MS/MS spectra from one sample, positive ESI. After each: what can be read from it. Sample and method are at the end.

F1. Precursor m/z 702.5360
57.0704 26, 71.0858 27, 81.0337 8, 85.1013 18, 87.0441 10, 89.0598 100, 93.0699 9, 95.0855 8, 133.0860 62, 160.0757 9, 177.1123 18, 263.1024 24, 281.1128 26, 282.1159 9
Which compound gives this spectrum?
C35H76NO12+; most likely C35H72O12 as [M+NH4]+. No structure assigned. Class: Organooxygen compounds. RT = 5.0 min.
Assigned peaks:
m/z 177.1123 C8H17O4+
m/z 160.0757 C10H10NO+
m/z 133.0860 C6H13O3+
m/z 95.0855 C7H11+
m/z 93.0699 C7H9+
m/z 89.0598 C4H9O2+
m/z 87.0441 C4H7O2+
m/z 85.1013 C6H13+
m/z 81.0337 C5H5O+
m/z 71.0858 C5H11+
m/z 57.0704 C4H9+
Structure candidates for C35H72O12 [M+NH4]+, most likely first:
30% CCCCCCCCCCCCCOCCOCCOCCOCCOCCOCCOCCOCCOCCOCCOCCO
8% CC(C)CCCCCCCCCCOCCOCCOCCOCCOCCOCCOCCOCCOCCOCCOCCO
62% other

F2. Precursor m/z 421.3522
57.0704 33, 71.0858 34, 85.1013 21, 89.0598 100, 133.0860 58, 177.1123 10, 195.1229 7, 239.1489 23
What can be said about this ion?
C23H49O6+; most likely C23H48O6 as [M+H]+. No structure assigned. Class: Organooxygen compounds. RT = 5.0 min.
Assigned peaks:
m/z 239.1489 C10H23O6+
m/z 195.1229 C8H19O5+
m/z 85.1013 C6H13+
m/z 71.0858 C5H11+
m/z 57.0704 C4H9+
Structure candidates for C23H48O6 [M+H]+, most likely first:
48% 2-[2-[2-[2-(2-tridecoxyethoxy)ethoxy]ethoxy]ethoxy]ethanol, CCCCCCCCCCCCCOCCOCCOCCOCCOCCO
52% other

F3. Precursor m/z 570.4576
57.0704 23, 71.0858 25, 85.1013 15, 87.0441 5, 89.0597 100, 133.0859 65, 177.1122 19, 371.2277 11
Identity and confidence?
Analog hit: Polidocanol | CCCCCCCCCCCCOCCOCCOCCOCCOCCOCCOCCOCCOCCO | [M+NH4]+ | delta -30.0106 | -CH2O. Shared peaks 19, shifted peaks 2. That gives C29H60O9 ([M+NH4]+). The scaffold is a hypothesis. RT = 5.1 min.
Assigned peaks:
m/z 177.1122 C8H17O4+
m/z 133.0859 C6H13O3+
m/z 89.0597 C4H9O2+
m/z 87.0441 C4H7O2+
m/z 85.1013 C6H13+
m/z 71.0858 C5H11+
m/z 57.0704 C4H9+

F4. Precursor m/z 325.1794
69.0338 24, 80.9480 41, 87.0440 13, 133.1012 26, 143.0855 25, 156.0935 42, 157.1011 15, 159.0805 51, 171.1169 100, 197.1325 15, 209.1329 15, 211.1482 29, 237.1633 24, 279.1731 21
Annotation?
Ion formula C21H25O3+; adduct and structure open. RT = 5.1 min.
Assigned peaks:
m/z 279.1731 C20H23O+ (loss of CH2O2)
m/z 237.1633 C18H21+ (loss of C3H4O3)
m/z 211.1482 C16H19+
m/z 209.1329 C16H17+
m/z 197.1325 C15H17+
m/z 171.1169 C13H15+
m/z 159.0805 C11H11O+
m/z 157.1011 C12H13+
m/z 156.0935 C12H12+•
m/z 143.0855 C11H11+
m/z 133.1012 C10H13+
m/z 87.0440 C4H7O2+
m/z 69.0338 C4H5O+

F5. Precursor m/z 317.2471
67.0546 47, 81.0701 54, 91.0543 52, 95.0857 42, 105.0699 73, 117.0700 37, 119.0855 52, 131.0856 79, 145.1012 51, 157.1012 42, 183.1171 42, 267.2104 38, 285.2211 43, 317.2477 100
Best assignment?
Ion formula C21H33O2+; adduct and structure open. RT = 5.1 min.
Assigned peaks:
m/z 317.2477 C21H33O2+ precursor
m/z 285.2211 C20H29O+ (loss of CH4O)
m/z 267.2104 C20H27+ (loss of CH6O2)
m/z 157.1012 C12H13+
m/z 145.1012 C11H13+
m/z 131.0856 C10H11+
m/z 119.0855 C9H11+
m/z 117.0700 C9H9+
m/z 105.0699 C8H9+
m/z 95.0857 C7H11+
m/z 91.0543 C7H7+
m/z 81.0701 C6H9+
m/z 67.0546 C5H7+

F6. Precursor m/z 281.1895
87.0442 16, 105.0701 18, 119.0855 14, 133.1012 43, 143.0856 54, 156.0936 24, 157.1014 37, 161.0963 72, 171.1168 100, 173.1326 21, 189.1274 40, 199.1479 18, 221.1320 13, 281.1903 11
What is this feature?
Ion formula C20H25O+; adduct and structure open. RT = 5.1 min.
Assigned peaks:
m/z 281.1903 C20H25O+ precursor
m/z 221.1320 C17H17+ (loss of C3H8O)
m/z 199.1479 C15H19+ (loss of C5H6O)
m/z 189.1274 C13H17O+ (loss of C7H8)
m/z 173.1326 C13H17+
m/z 171.1168 C13H15+
m/z 161.0963 C11H13O+
m/z 157.1014 C12H13+
m/z 156.0936 C12H12+•
m/z 143.0856 C11H11+
m/z 133.1012 C10H13+
m/z 119.0855 C9H11+
m/z 105.0701 C8H9+

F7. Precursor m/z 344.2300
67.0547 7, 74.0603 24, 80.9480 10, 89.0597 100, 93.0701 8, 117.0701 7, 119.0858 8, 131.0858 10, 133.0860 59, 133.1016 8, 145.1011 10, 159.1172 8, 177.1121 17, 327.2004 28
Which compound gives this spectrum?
Ion formula C14H34NO8+; adduct and structure open. Class: Organooxygen compounds. RT = 5.2 min.
Assigned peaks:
m/z 327.2004 C14H31O8+ (loss of NH3)
m/z 177.1121 C8H17O4+
m/z 159.1172 C12H15+
m/z 145.1011 C11H13+
m/z 133.1016 C10H13+
m/z 133.0860 C6H13O3+
m/z 131.0858 C10H11+
m/z 119.0858 C9H11+
m/z 117.0701 C9H9+
m/z 93.0701 C7H9+
m/z 89.0597 C4H9O2+
m/z 67.0547 C5H7+

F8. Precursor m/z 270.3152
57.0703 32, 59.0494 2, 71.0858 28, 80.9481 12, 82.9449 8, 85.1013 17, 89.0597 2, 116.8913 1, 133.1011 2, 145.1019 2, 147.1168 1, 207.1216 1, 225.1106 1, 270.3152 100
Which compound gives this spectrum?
Ion formula C18H40N+; adduct and structure open. Class: Organonitrogen compounds. RT = 5.2 min.
Assigned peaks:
m/z 270.3152 C18H40N+ precursor
m/z 85.1013 C6H13+
m/z 71.0858 C5H11+
m/z 57.0703 C4H9+

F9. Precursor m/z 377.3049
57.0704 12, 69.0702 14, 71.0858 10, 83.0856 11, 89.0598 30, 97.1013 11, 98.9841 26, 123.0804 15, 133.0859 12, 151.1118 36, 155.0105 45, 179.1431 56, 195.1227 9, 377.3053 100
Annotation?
Ion formula C24H41O3+; adduct and structure open. RT = 5.2 min.
Assigned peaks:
m/z 377.3053 C24H41O3+ precursor
m/z 179.1431 C12H19O+
m/z 151.1118 C10H15O+
m/z 123.0804 C8H11O+
m/z 97.1013 C7H13+
m/z 83.0856 C6H11+
m/z 71.0858 C5H11+
m/z 69.0702 C5H9+
m/z 57.0704 C4H9+

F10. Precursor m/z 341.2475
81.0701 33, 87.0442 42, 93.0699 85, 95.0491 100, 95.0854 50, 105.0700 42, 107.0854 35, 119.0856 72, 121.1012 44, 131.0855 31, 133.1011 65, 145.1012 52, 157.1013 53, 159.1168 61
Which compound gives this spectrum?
Ion formula C23H33O2+; adduct and structure open. RT = 5.2 min.
Assigned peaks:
m/z 159.1168 C12H15+
m/z 157.1013 C12H13+
m/z 145.1012 C11H13+
m/z 133.1011 C10H13+
m/z 131.0855 C10H11+
m/z 121.1012 C9H13+
m/z 119.0856 C9H11+
m/z 107.0854 C8H11+
m/z 105.0700 C8H9+
m/z 95.0854 C7H11+
m/z 95.0491 C6H7O+
m/z 93.0699 C7H9+
m/z 87.0442 C4H7O2+
m/z 81.0701 C6H9+

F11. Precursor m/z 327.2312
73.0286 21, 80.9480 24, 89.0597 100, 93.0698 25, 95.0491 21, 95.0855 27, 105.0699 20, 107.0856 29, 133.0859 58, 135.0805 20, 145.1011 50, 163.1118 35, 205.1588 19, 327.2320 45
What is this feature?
Ion formula C22H31O2+; adduct and structure open. RT = 5.2 min.
Assigned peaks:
m/z 327.2320 C22H31O2+ precursor
m/z 205.1588 C14H21O+
m/z 163.1118 C11H15O+
m/z 145.1011 C11H13+
m/z 135.0805 C9H11O+
m/z 107.0856 C8H11+
m/z 105.0699 C8H9+
m/z 95.0855 C7H11+
m/z 95.0491 C6H7O+
m/z 93.0698 C7H9+
m/z 73.0286 C3H5O2+
Structure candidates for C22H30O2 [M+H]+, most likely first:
5% CC1(C)C2CC=C(C(=O)CCC(=O)C3=CCC4CC3C4(C)C)C1C2
3% CC(C=CC=C(C)C=CC12OC1(C)CCCC2(C)C)=CC=CC=O
3% CC(C=CC=C(C)C1C=C2C(C)(C)CCCC2(C)O1)=CC=CC=O
89% other

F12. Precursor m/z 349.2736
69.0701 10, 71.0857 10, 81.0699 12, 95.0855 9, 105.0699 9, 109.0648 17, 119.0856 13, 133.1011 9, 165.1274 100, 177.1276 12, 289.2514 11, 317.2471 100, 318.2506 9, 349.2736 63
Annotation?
Ion formula C22H37O3+; adduct and structure open. RT = 5.3 min.
Assigned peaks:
m/z 349.2736 C22H37O3+ precursor
m/z 317.2471 C21H33O2+ (loss of CH4O)
m/z 289.2514 C20H33O+ (loss of C2H4O2)
m/z 177.1276 C12H17O+
m/z 165.1274 C11H17O+
m/z 133.1011 C10H13+
m/z 119.0856 C9H11+
m/z 109.0648 C7H9O+
m/z 105.0699 C8H9+
m/z 95.0855 C7H11+
m/z 81.0699 C6H9+
m/z 71.0857 C5H11+
m/z 69.0701 C5H9+

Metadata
Source given for the study: environmental samples
Mass spectrometer: Q Exactive
Preparation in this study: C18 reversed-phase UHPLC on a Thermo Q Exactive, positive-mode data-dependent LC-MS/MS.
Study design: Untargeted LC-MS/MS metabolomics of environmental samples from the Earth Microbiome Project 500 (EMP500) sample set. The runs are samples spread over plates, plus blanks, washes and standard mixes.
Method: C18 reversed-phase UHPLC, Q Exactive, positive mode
Title: EMP 500 Metabolomics
